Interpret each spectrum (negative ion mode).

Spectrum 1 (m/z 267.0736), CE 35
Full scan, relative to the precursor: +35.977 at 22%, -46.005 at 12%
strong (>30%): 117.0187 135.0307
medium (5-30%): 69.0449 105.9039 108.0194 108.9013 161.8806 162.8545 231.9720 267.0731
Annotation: Composition C10H11N4O5-; not identified further. Estimated probability 0.98. RT = 5.3 min.
Fragment ions: 69.0449 = C3H5N2-; 108.0194 = C4H2N3O-; 117.0187 = C4H5O4-; 135.0307 = C5H3N4O-; 267.0731 = C10H11N4O5- precursor

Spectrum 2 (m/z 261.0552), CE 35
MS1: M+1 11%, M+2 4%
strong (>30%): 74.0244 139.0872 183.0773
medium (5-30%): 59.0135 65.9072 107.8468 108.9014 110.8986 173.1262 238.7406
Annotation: Likely formula C9H14N2O5S ([M-H]-, ion C9H13N2O5S-). Class: Carboxylic acids and derivatives. Estimated probability 0.97. RT = 5.3 min.
Fragment ions: 59.0135 = C2H3O2-; 74.0244 = C2H4NO2-; 139.0872 = C7H11N2O-; 183.0773 = C8H11N2O3- (loss of CH2O2S)
Possible structures for C9H14N2O5S [M-H]- (probability): O=C(O)CNC(=O)C1CCSCC(C(=O)O)N1 (in silico), p=13%; O=C(O)C(CS)NC(=O)C1CCCN1C(=O)O (in silico), p=4%; not listed, p=83%

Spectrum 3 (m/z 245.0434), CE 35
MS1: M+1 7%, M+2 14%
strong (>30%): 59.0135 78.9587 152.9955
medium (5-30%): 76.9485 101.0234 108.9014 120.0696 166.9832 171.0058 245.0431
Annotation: Composition C6H14O8P-; not identified further. Class: Organic phosphoric acids and derivatives. Estimated probability 0.97. RT = 5.3 min.
Fragment ions: 59.0135 = C2H3O2-; 78.9587 = O3P-; 101.0234 = C4H5O3-; 152.9955 = C3H6O5P- (loss of C3H8O3); 171.0058 = C3H8O6P- (loss of C3H6O2); 245.0431 = C6H14O8P- precursor

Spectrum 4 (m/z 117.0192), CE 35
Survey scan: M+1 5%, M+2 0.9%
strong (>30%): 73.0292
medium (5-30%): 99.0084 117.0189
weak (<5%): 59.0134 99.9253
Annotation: Likely formula C4H6O4 ([M-H]-, ion C4H5O4-). Estimated probability 0.99. RT = 5.3 min.
Fragment ions: 73.0292 = C3H5O2- (loss of CO2); 99.0084 = C4H3O3- (loss of H2O); 117.0189 = C4H5O4- precursor
Possible structures for C4H6O4 [M-H]- (probability): Succinic acid, O=C(O)CCC(=O)O, p=36%; not listed, p=64%

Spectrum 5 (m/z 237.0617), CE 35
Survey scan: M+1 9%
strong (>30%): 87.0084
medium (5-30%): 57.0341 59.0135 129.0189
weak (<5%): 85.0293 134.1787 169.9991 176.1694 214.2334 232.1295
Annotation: Composition C8H13O8-; not identified further. Estimated probability 1.00. RT = 5.4 min.
Fragment ions: 57.0341 = C3H5O-; 59.0135 = C2H3O2-; 87.0084 = C3H3O3-; 129.0189 = C5H5O4-

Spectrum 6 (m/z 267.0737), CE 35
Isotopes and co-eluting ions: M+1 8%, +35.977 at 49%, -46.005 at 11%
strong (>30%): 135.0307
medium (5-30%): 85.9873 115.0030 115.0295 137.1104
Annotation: Tentative composition C10H11N4O5-. Estimated probability 0.89. RT = 5.4 min.
Fragment ions: 85.9873 = C2NO3-; 115.0030 = C4H3O4-; 135.0307 = C5H3N4O-

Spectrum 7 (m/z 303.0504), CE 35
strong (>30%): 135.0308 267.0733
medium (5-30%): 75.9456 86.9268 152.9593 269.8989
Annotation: Composition C10H12ClN4O5-; not identified further. Estimated probability 0.99. RT = 5.4 min.
Fragment ions: 135.0308 = C5H3N4O-; 152.9593 = C3H2ClO5-; 267.0733 = C10H11N4O5- (loss of HCl)
Possible structures for C10H12N4O5 [M+Cl]- (probability): Inosine, O=c1nc[nH]c2c1ncn2C1OC(CO)C(O)C1O, p=13%; Allopurinol riboside, OCC1OC(n2ncc3c(O)ncnc32)C(O)C1O, p=7%; O=c1ncn(C2OC(CO)C(O)C2O)c2nc[nH]c12, p=4%; not listed, p=76%

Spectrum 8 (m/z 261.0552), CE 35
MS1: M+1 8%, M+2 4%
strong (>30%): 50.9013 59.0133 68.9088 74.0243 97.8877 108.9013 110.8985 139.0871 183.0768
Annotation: Likely formula C9H14N2O5S ([M-H]-, ion C9H13N2O5S-). Class: Carboxylic acids and derivatives. Estimated probability 0.96. RT = 5.4 min.
Fragment ions: 59.0133 = C2H3O2-; 74.0243 = C2H4NO2-; 139.0871 = C7H11N2O-; 183.0768 = C8H11N2O3- (loss of CH2O2S)
Possible structures for C9H14N2O5S [M-H]- (probability): O=C(O)CNC(=O)C1CCSCC(C(=O)O)N1 (in silico), p=13%; O=C(O)C(CS)NC(=O)C1CCCN1C(=O)O (in silico), p=4%; not listed, p=83%

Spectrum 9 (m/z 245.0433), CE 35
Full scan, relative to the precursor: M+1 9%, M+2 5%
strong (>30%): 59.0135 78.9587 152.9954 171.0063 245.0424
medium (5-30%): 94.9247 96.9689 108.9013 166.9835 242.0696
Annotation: Composition C6H14O8P-; not identified further. Class: Organic phosphoric acids and derivatives. Estimated probability 0.97. RT = 5.4 min.
Fragment ions: 59.0135 = C2H3O2-; 78.9587 = O3P-; 96.9689 = H2O4P-; 152.9954 = C3H6O5P- (loss of C3H8O3); 171.0063 = C3H8O6P- (loss of C3H6O2); 245.0424 = C6H14O8P- precursor

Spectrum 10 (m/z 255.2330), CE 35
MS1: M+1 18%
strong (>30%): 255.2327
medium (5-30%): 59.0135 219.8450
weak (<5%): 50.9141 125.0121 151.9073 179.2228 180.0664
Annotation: Composition C16H31O2-; not identified further. Estimated probability 0.94. RT = 5.5 min.
Fragment ions: 59.0135 = C2H3O2-; 255.2327 = C16H31O2- precursor
Possible structures for C16H32O2 [M-H]- (probability): tetradecan-2-yl acetate, CCCCCCCCCCCCC(C)OC(C)=O, p=8%; Tetradecyl acetate, CCCCCCCCCCCCCCOC(C)=O, p=6%; tetradecan-6-yl acetate, CCCCCCCCC(CCCCC)OC(C)=O, p=3%; tetradecan-7-yl acetate, CCCCCCCC(CCCCCC)OC(C)=O, p=3%; not listed, p=80%

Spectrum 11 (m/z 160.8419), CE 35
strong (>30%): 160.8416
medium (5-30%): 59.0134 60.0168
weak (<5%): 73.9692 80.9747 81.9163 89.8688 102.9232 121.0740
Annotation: Not annotated. RT = 5.5 min

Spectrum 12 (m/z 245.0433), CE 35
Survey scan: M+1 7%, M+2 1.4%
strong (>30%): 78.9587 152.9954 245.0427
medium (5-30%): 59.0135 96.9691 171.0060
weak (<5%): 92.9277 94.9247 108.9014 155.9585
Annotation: Composition C6H14O8P-; not identified further. Estimated probability 1.00. RT = 5.5 min.
Fragment ions: 59.0135 = C2H3O2-; 78.9587 = O3P-; 96.9691 = H2O4P-; 152.9954 = C3H6O5P- (loss of C3H8O3); 171.0060 = C3H8O6P- (loss of C3H6O2); 245.0427 = C6H14O8P- precursor

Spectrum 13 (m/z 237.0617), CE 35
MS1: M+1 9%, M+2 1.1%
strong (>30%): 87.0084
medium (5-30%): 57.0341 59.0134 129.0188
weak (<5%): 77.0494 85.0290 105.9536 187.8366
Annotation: Composition C8H13O8-; not identified further. Estimated probability 1.00. RT = 5.6 min.
Fragment ions: 57.0341 = C3H5O-; 59.0134 = C2H3O2-; 85.0290 = C4H5O2-; 87.0084 = C3H3O3-; 129.0188 = C5H5O4-

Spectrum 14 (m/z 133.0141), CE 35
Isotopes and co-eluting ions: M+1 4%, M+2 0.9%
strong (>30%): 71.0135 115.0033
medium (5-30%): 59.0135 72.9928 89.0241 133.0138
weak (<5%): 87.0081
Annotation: Composition C4H5O5-; not identified further. Class: Hydroxy acids and derivatives. Estimated probability 1.00. RT = 5.6 min.
Fragment ions: 59.0135 = C2H3O2- (loss of C2H2O3); 71.0135 = C3H3O2- (loss of CH2O3); 72.9928 = C2HO3- (loss of C2H4O2); 89.0241 = C3H5O3- (loss of CO2); 115.0033 = C4H3O4- (loss of H2O); 133.0138 = C4H5O5- precursor

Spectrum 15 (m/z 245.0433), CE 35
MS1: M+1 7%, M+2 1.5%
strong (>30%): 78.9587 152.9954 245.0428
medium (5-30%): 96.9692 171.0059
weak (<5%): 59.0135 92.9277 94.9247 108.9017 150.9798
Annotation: Composition C6H14O8P-; not identified further. Estimated probability 1.00. RT = 5.7 min.
Fragment ions: 59.0135 = C2H3O2-; 78.9587 = O3P-; 96.9692 = H2O4P-; 152.9954 = C3H6O5P- (loss of C3H8O3); 171.0059 = C3H8O6P- (loss of C3H6O2); 245.0428 = C6H14O8P- precursor

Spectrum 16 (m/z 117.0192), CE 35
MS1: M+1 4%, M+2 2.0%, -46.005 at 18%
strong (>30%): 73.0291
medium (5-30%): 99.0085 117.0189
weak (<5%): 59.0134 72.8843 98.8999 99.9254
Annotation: Composition C4H5O4-; not identified further. Estimated probability 1.00. RT = 5.7 min.
Fragment ions: 59.0134 = C2H3O2- (loss of C2H2O2); 73.0291 = C3H5O2- (loss of CO2); 99.0085 = C4H3O3- (loss of H2O); 117.0189 = C4H5O4- precursor

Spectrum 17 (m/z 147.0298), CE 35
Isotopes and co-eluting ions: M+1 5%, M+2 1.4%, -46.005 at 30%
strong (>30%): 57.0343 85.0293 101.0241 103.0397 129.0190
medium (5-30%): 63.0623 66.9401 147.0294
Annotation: Putatively 2-Hydroxyglutaric acid (C5H8O5, [M-H]-): O=C(O)CCC(O)C(=O)O Ambiguous: 3-Hydroxyglutaric acid (O=C(O)CC(O)CC(=O)O) fits too. Compound class: Organic acids and derivatives / Hydroxy acids and derivatives. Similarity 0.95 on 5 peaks. RT = 5.7 min.
Fragment ions: 57.0343 = C3H5O- (loss of C2H2O4); 85.0293 = C4H5O2- (loss of CH2O3); 101.0241 = C4H5O3- (loss of CH2O2); 103.0397 = C4H7O3- (loss of CO2); 129.0190 = C5H5O4- (loss of H2O); 147.0294 = C5H7O5- precursor

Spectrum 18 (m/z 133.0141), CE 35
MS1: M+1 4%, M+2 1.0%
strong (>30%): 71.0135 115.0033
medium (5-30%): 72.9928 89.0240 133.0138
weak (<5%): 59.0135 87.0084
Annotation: Composition C4H5O5-; not identified further. Class: Hydroxy acids and derivatives. Estimated probability 1.00. RT = 5.8 min.
Fragment ions: 71.0135 = C3H3O2- (loss of CH2O3); 72.9928 = C2HO3- (loss of C2H4O2); 89.0240 = C3H5O3- (loss of CO2); 115.0033 = C4H3O4- (loss of H2O); 133.0138 = C4H5O5- precursor

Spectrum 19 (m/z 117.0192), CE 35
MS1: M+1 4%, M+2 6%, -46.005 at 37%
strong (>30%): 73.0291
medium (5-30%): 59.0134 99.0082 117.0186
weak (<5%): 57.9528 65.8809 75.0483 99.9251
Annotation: Composition C4H5O4-; not identified further. Estimated probability 1.00. RT = 5.8 min.
Fragment ions: 59.0134 = C2H3O2- (loss of C2H2O2); 73.0291 = C3H5O2- (loss of CO2); 99.0082 = C4H3O3- (loss of H2O); 117.0186 = C4H5O4- precursor

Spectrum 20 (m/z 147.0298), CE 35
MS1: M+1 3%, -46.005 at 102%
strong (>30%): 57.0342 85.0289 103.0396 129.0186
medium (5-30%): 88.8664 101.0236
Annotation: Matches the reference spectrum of 2-Hydroxyglutaric acid. Formula C5H8O5, ion [M-H]-, structure O=C(O)CCC(O)C(=O)O. Alternative with the same formula: 3-Hydroxyglutaric acid (O=C(O)CC(O)CC(=O)O). Compound class: Hydroxy acids and derivatives. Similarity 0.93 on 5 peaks. RT = 5.8 min.
Fragment ions: 57.0342 = C3H5O- (loss of C2H2O4); 85.0289 = C4H5O2- (loss of CH2O3); 101.0236 = C4H5O3- (loss of CH2O2); 103.0396 = C4H7O3- (loss of CO2); 129.0186 = C5H5O4- (loss of H2O)

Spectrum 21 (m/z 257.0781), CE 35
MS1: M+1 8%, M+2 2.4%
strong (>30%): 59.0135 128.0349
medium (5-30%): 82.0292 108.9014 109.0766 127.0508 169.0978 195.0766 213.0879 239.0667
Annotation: Composition C10H13N2O6-; not identified further. Class: Carboxylic acids and derivatives. Estimated probability 1.00. RT = 5.8 min.
Fragment ions: 59.0135 = C2H3O2-; 82.0292 = C4H4NO-; 109.0766 = C6H9N2-; 127.0508 = C5H7N2O2-; 128.0349 = C5H6NO3-; 169.0978 = C8H13N2O2- (loss of C2O4); 195.0766 = C9H11N2O3- (loss of CH2O3); 213.0879 = C9H13N2O4- (loss of CO2); 239.0667 = C10H11N2O5- (loss of H2O)

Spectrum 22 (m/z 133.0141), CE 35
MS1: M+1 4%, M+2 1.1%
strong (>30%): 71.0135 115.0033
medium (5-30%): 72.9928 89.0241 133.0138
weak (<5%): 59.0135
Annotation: Composition C4H5O5-; not identified further. Estimated probability 1.00. RT = 5.8 min.
Fragment ions: 71.0135 = C3H3O2- (loss of CH2O3); 72.9928 = C2HO3- (loss of C2H4O2); 89.0241 = C3H5O3- (loss of CO2); 115.0033 = C4H3O4- (loss of H2O); 133.0138 = C4H5O5- precursor

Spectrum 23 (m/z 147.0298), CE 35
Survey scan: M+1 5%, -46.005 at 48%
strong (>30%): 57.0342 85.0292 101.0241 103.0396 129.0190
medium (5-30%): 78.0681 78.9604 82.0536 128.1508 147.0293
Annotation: [M-H]-, C5H8O5, O=C(O)CCC(O)C(=O)O, 2-Hydroxyglutaric acid [level 2] Ambiguous: 3-Hydroxyglutaric acid (O=C(O)CC(O)CC(=O)O) fits too. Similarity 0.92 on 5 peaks. RT = 5.9 min.
Fragment ions: 57.0342 = C3H5O- (loss of C2H2O4); 85.0292 = C4H5O2- (loss of CH2O3); 101.0241 = C4H5O3- (loss of CH2O2); 103.0396 = C4H7O3- (loss of CO2); 129.0190 = C5H5O4- (loss of H2O); 147.0293 = C5H7O5- precursor

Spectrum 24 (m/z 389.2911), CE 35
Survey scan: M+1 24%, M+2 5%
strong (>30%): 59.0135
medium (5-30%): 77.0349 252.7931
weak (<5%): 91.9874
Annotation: Composition C21H41O6-; not identified further. Estimated probability 0.98. RT = 5.9 min.
Fragment ions: 59.0135 = C2H3O2-

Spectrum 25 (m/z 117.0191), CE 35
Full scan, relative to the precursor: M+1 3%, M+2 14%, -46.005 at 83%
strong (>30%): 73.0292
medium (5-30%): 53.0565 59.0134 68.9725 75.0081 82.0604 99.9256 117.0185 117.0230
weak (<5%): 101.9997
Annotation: Composition C4H5O4-; not identified further. Estimated probability 1.00. RT = 5.9 min.
Fragment ions: 59.0134 = C2H3O2- (loss of C2H2O2); 73.0292 = C3H5O2- (loss of CO2); 75.0081 = C2H3O3- (loss of C2H2O); 117.0185 = C4H5O4- precursor

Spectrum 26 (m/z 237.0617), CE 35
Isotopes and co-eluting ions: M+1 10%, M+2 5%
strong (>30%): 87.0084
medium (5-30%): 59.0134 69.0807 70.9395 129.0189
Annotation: Composition C8H13O8-; not identified further. Estimated probability 0.99. RT = 5.9 min.
Fragment ions: 59.0134 = C2H3O2-; 87.0084 = C3H3O3-; 129.0189 = C5H5O4-
Possible structures for C8H14O8 [M-H]- (probability): 3-Deoxy-manno-oct-2-ulosonic acid, O=C(O)C1(O)CC(O)C(O)C(C(O)CO)O1, p=31%; O=C(O)C(=O)CC(O)C(O)C(O)C(O)CO, p=25%; not listed, p=44%

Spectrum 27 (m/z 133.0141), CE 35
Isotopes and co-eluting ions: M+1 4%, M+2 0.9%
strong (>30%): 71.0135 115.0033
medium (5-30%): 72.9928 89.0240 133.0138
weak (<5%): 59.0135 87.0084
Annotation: Composition C4H5O5-; not identified further. Class: Hydroxy acids and derivatives. Estimated probability 1.00. RT = 5.9 min.
Fragment ions: 71.0135 = C3H3O2- (loss of CH2O3); 72.9928 = C2HO3- (loss of C2H4O2); 89.0240 = C3H5O3- (loss of CO2); 115.0033 = C4H3O4- (loss of H2O); 133.0138 = C4H5O5- precursor

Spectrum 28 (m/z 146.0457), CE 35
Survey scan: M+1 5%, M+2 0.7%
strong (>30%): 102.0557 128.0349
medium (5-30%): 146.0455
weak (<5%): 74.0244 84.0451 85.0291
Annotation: Composition C5H8NO4-; not identified further. Estimated probability 1.00. RT = 6.0 min.
Fragment ions: 102.0557 = C4H8NO2- (loss of CO2); 128.0349 = C5H6NO3- (loss of H2O); 146.0455 = C5H8NO4- precursor

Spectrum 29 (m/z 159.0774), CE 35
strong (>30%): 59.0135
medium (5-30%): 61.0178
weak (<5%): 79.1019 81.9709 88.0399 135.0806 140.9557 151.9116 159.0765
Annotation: Composition C6H11N2O3-; not identified further. Estimated probability 0.98. RT = 6.0 min.
Fragment ions: 59.0135 = C2H3O2-; 159.0765 = C6H11N2O3- precursor

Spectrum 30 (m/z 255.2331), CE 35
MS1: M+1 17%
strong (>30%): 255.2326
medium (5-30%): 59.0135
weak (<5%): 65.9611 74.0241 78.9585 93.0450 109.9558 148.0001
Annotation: Composition C16H31O2-; not identified further. Estimated probability 0.94. RT = 6.1 min.
Fragment ions: 59.0135 = C2H3O2-; 255.2326 = C16H31O2- precursor
Possible structures for C16H32O2 [M-H]- (probability): tetradecan-2-yl acetate, CCCCCCCCCCCCC(C)OC(C)=O, p=8%; Tetradecyl acetate, CCCCCCCCCCCCCCOC(C)=O, p=5%; tetradecan-6-yl acetate, CCCCCCCCC(CCCCC)OC(C)=O, p=5%; tetradecan-7-yl acetate, CCCCCCCC(CCCCCC)OC(C)=O, p=5%; not listed, p=77%

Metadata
Species: Vibrio cholerae
Instrument: Thermo Fusion Orbitrap
Method: hilic neg
Material: bacterial cells
Strain: N16961 background
Run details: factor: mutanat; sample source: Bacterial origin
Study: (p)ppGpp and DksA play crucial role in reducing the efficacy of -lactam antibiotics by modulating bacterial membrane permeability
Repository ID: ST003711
